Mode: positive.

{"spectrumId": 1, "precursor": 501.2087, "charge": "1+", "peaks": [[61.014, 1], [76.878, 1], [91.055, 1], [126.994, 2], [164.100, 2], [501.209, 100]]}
No annotation. Retention time: 8.1 min. CE 60.

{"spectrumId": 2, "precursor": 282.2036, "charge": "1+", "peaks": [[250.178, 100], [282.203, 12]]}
Not annotated. Retention time: 8.0 min. CE 60.

{"spectrumId": 3, "precursor": 229.1795, "charge": "1+", "peaks": [[55.054, 91, "C4H7+ (C9H18O3 lost)"], [67.054, 59, "C5H7+ (C8H18O3 lost)"], [81.070, 54, "C6H9+ (C7H16O3 lost)"], [83.049, 98, "C5H7O+ (C8H18O2 lost)"], [83.085, 49, "C6H11+ (C7H14O3 lost)"], [95.085, 29, "C7H11+ (C6H14O3 lost)"], [107.085, 43, "C8H11+ (C5H14O3 lost)"], [109.101, 100, "C8H13+ (C5H12O3 lost)"], [123.117, 44, "C9H15+ (C4H10O3 lost)"], [127.112, 41, "C8H15O+ (C5H10O2 lost)"], [135.117, 29, "C10H15+ (C3H10O3 lost)"], [167.143, 51, "C11H19O+ (C2H6O2 lost)"], [169.122, 39, "C10H17O2+ (C3H8O lost)"], [211.169, 72, "C13H23O2+ (H2O lost)"]]}
The ion is C13H25O3+. (p = 0.98). Retention time: 7.9 min. CE 60.

{"spectrumId": 4, "precursor": 345.1539, "charge": "1+", "peaks": [[67.054, 77, "C5H7+"], [69.033, 22, "C4H5O+"], [79.054, 49, "C6H7+"], [81.033, 22, "C5H5O+"], [81.070, 51, "C6H9+"], [91.054, 100, "C7H7+"], [93.070, 97, "C7H9+"], [95.049, 39, "C6H7O+"], [95.086, 40, "C7H11+"], [105.045, 34], [107.086, 26, "C8H11+"], [109.101, 62, "C8H13+"], [119.085, 59, "C9H11+"], [137.096, 30, "C9H13O+"]]}
Ion formula probably C16H25O8+. (p = 0.89). Retention time: 8.1 min. CE 60.

{"spectrumId": 5, "precursor": 345.2994, "charge": "1+", "peaks": [[55.054, 24, "C4H7+"], [67.054, 42, "C5H7+"], [69.070, 56, "C5H9+"], [79.054, 28, "C6H7+"], [81.070, 100, "C6H9+"], [83.085, 16, "C6H11+"], [91.054, 18, "C7H7+"], [93.070, 27, "C7H9+"], [95.085, 59, "C7H11+"], [107.085, 17, "C8H11+"], [109.101, 26, "C8H13+"], [121.101, 16, "C9H13+"], [123.117, 23, "C9H15+"], [137.133, 18, "C10H17+"]]}
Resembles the [M+H]+ spectrum of FA 18:1;O2 (m/z 315.2530); the precursor differs by +C2H6. (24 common, 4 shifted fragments) Formula C20H40O4, [M+H]+. Treat the relationship as a lead only. Retention time: 7.9 min. CE 60.

{"spectrumId": 6, "precursor": 363.3099, "charge": "1+", "peaks": [[55.054, 20, "C4H7+"], [67.054, 36, "C5H7+"], [69.070, 45, "C5H9+"], [79.054, 29, "C6H7+"], [81.070, 100, "C6H9+"], [83.086, 12, "C6H11+"], [85.065, 11, "C5H9O+"], [93.070, 28, "C7H9+"], [95.085, 49, "C7H11+"], [99.080, 14, "C6H11O+"], [107.085, 22, "C8H11+"], [109.101, 27, "C8H13+"], [123.117, 22, "C9H15+"], [149.132, 14, "C11H17+"]]}
Likely formula C20H42O5 ([M+H]+, ion C20H43O5+). (p = 0.94). Retention time: 7.9 min. CE 60.

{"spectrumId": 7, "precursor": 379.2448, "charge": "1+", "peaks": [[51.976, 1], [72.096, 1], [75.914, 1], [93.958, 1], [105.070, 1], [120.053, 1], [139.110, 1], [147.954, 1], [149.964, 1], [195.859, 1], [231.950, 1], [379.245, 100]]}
Not annotated. Retention time: 8.2 min. CE 60.

{"spectrumId": 8, "precursor": 228.1955, "charge": "1+", "peaks": [[55.054, 37, "C4H7+ (C9H19NO2 lost)"], [67.054, 94, "C5H7+ (C8H19NO2 lost)"], [69.070, 25, "C5H9+ (C8H17NO2 lost)"], [79.054, 22, "C6H7+ (C7H19NO2 lost)"], [81.070, 68, "C6H9+ (C7H17NO2 lost)"], [83.085, 27, "C6H11+ (C7H15NO2 lost)"], [91.054, 11, "C7H7+ (C6H19NO2 lost)"], [93.070, 15, "C7H9+ (C6H17NO2 lost)"], [95.085, 100, "C7H11+ (C6H15NO2 lost)"], [97.101, 14, "C7H13+ (C6H13NO2 lost)"], [109.101, 45, "C8H13+ (C5H13NO2 lost)"], [119.085, 11, "C9H11+ (C4H15NO2 lost)"], [133.101, 10, "C10H13+ (C3H13NO2 lost)"], [175.148, 26, "C13H19+ (2 H2O + NH3 lost)"]]}
The ion is C13H26NO2+. (p = 1.00). Retention time: 8.0 min. CE 60.

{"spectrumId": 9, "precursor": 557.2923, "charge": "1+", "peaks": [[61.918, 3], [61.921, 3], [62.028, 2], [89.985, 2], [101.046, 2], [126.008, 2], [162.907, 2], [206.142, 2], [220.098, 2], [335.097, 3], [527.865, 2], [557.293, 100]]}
Not annotated. Retention time: 8.2 min. CE 60.

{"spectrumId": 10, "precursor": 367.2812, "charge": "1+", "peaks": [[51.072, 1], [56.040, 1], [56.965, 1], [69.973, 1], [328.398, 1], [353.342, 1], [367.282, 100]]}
No annotation. Retention time: 8.1 min. CE 60.

{"spectrumId": 11, "precursor": 532.3108, "charge": "1+", "peaks": [[67.054, 69, "C5H7+"], [79.054, 39, "C6H7+"], [81.033, 21, "C5H5O+"], [81.070, 38, "C6H9+"], [91.054, 80, "C7H7+"], [93.070, 100, "C7H9+"], [95.049, 31, "C6H7O+"], [95.085, 27, "C7H11+"], [107.085, 31, "C8H11+"], [109.065, 23, "C7H9O+"], [109.101, 62, "C8H13+"], [119.086, 55, "C9H11+"], [137.096, 45, "C9H13O+"], [165.091, 38, "C10H13O2+"]]}
Ion formula probably C26H46NO10+. (p = 0.55). Retention time: 8.1 min. CE 60.

{"spectrumId": 12, "precursor": 226.1797, "charge": "1+", "peaks": [[55.054, 81, "C4H7+ (C9H17NO2 lost)"], [57.070, 35, "C4H9+ (C9H15NO2 lost)"], [67.054, 56, "C5H7+ (C8H17NO2 lost)"], [69.070, 85, "C5H9+ (C8H15NO2 lost)"], [79.054, 60, "C6H7+ (C7H17NO2 lost)"], [81.070, 85, "C6H9+ (C7H15NO2 lost)"], [83.085, 82, "C6H11+ (C7H13NO2 lost)"], [93.070, 50, "C7H9+ (C6H15NO2 lost)"], [95.085, 66, "C7H11+ (C6H13NO2 lost)"], [97.101, 36, "C7H13+ (C6H11NO2 lost)"], [107.085, 41, "C8H11+ (C5H13NO2 lost)"], [163.148, 53, "C12H19+ (CH5NO2 lost)"], [180.175, 100, "C12H22N+ (CH2O2 lost)"], [226.180, 86, "C13H24NO2+ precursor"]]}
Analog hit: FA 13:1;O2 | [M+H-H2O]+ | delta -0.9840 | +HN -O. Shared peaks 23, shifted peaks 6. Ion formula C13H24NO2+. Likely change: O replaced by NH (such as acid to amide). The link is tentative. Retention time: 7.9 min. CE 60.

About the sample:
Source: Quercus ilex
MS platform: Thermo Q Exactive Orbitrap
Sample metadata: material: leaf; method: positive mode; treatment: combined stress (P. cinnamomi inoculation plus drought); time: day 12; chromatography: Reversed phase; ACQUITY UPLC BEH C18 (100 x 2.1mm,1.7um)
Dataset: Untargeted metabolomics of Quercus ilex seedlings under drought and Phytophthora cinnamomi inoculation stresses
